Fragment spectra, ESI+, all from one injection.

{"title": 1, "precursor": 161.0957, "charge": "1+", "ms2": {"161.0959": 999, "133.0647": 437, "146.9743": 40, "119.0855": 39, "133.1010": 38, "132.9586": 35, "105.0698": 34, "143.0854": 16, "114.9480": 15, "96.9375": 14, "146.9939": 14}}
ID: Composition C11H13O+; not identified further. Estimated probability 1.00. tR 0.1 min.
Fragment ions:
161.0959 = C11H13O+ (precursor)
133.1010 = C10H13+
133.0647 = C9H9O+
119.0855 = C9H11+
105.0698 = C8H9+

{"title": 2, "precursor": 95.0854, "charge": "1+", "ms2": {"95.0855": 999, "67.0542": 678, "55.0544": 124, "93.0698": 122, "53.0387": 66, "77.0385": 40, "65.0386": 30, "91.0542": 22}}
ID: Composition C7H11+; not identified further. Estimated probability 1.00. tR 0.2 min.
Candidates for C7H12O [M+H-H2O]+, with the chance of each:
2E,4Z-Heptadien-1-ol, CCC=CC=CCO (0.11)
none of these (0.89)
Fragment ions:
95.0855 = C7H11+ (precursor)
67.0542 = C5H7+
65.0386 = C5H5+
55.0544 = C4H7+
53.0387 = C4H5+

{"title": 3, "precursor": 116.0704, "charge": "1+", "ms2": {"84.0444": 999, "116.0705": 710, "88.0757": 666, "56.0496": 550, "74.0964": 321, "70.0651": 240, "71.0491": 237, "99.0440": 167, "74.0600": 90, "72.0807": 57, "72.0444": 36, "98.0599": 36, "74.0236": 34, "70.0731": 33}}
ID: Composition C5H10NO2+; not identified further. Estimated probability 1.00. tR 0.2 min.
Fragment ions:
116.0705 = C5H10NO2+ (precursor)
99.0440 = C5H7O2+
88.0757 = C4H10NO+
84.0444 = C4H6NO+
74.0600 = C3H8NO+
72.0807 = C4H10N+
71.0491 = C4H7O+
70.0651 = C4H8N+
56.0496 = C3H6N+

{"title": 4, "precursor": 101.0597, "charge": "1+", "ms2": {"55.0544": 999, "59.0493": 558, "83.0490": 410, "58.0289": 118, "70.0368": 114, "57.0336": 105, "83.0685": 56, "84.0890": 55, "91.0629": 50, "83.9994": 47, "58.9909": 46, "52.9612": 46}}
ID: C5H9O2+; most likely C5H8O2 as [M+H]+. No structure assigned. Estimated probability 0.99. tR 0.2 min.
Candidates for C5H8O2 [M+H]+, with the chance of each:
5-valerolactone, O=C1CCCCO1 (0.13)
Gamma-Valerolactone, CC1CCC(=O)O1 (0.07)
Glutaraldehyde, O=CCCCC=O (0.05)
Acetylacetone, CC(=O)CC(C)=O (0.04)
none of these (0.71)
Fragment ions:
83.0490 = C5H7O+
59.0493 = C3H7O+
57.0336 = C3H5O+
55.0544 = C4H7+

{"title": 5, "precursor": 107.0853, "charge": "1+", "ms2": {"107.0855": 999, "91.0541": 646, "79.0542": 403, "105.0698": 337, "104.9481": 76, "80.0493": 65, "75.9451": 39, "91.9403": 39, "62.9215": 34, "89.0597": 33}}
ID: Composition C8H11+; not identified further. Estimated probability 1.00. tR 0.2 min.
Fragment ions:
107.0855 = C8H11+ (precursor)
91.0541 = C7H7+
79.0542 = C6H7+

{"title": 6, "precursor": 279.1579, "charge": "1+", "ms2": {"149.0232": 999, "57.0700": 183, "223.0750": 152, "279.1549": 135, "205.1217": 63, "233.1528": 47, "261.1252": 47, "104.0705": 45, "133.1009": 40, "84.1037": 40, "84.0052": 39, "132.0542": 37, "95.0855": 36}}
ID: C16H23O4+; most likely C16H22O4 as [M+H]+. No structure assigned. Class: Benzene and substituted derivatives. Estimated probability 0.91. tR 0.2 min.
Candidates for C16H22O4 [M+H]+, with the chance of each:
Dibutyl phthalate, CCCCOC(=O)c1ccccc1C(=O)OCCCC (0.30)
Diisobutyl phthalate, CC(C)COC(=O)c1ccccc1C(=O)OCC(C)C (0.12)
MEHP, CCCCC(CC)COC(=O)c1ccccc1C(=O)O (0.03)
none of these (0.55)
Fragment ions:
233.1528 = C15H21O2+
205.1217 = C13H17O2+
149.0232 = C8H5O3+
133.1009 = C10H13+
57.0700 = C4H9+

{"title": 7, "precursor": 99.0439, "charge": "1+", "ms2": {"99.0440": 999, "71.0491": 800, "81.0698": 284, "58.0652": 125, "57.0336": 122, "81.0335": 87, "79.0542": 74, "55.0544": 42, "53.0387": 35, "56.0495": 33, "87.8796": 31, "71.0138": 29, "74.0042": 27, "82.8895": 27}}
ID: Composition C5H7O2+; not identified further. Estimated probability 1.00. tR 0.2 min.
Candidates, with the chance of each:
Levulinic acid, CC(=O)CCC(=O)O as [M+H-H2O]+ (0.30)
2-methylbut-2-enedial, CC(C=O)=CC=O as [M+H]+ (0.05)
alpha-Angelica lactone, CC1=CCC(=O)O1 as [M+H]+ (0.03)
none of these (0.62)
Fragment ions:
99.0440 = C5H7O2+ (precursor)
81.0335 = C5H5O+
71.0491 = C4H7O+
57.0336 = C3H5O+
55.0544 = C4H7+
53.0387 = C4H5+

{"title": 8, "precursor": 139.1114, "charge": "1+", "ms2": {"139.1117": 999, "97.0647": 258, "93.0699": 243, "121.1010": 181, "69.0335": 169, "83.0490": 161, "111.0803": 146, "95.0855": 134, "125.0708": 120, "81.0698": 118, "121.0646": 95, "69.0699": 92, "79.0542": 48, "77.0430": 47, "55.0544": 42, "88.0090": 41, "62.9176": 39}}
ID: Composition C9H15O+; not identified further. Estimated probability 0.99. tR 0.3 min.
Fragment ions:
139.1117 = C9H15O+ (precursor)
121.1010 = C9H13+
111.0803 = C7H11O+
97.0647 = C6H9O+
95.0855 = C7H11+
93.0699 = C7H9+
83.0490 = C5H7O+
81.0698 = C6H9+
79.0542 = C6H7+
69.0699 = C5H9+
69.0335 = C4H5O+
55.0544 = C4H7+

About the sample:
MS platform: Q Exactive HF
Preparation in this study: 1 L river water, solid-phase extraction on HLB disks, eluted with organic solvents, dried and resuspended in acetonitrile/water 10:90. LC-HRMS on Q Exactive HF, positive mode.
Method: LC-HRMS Q Exactive HF, positive mode
Extract: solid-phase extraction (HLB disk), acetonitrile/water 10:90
Material: river surface water
Setting: river, Luxembourg monitoring
Study: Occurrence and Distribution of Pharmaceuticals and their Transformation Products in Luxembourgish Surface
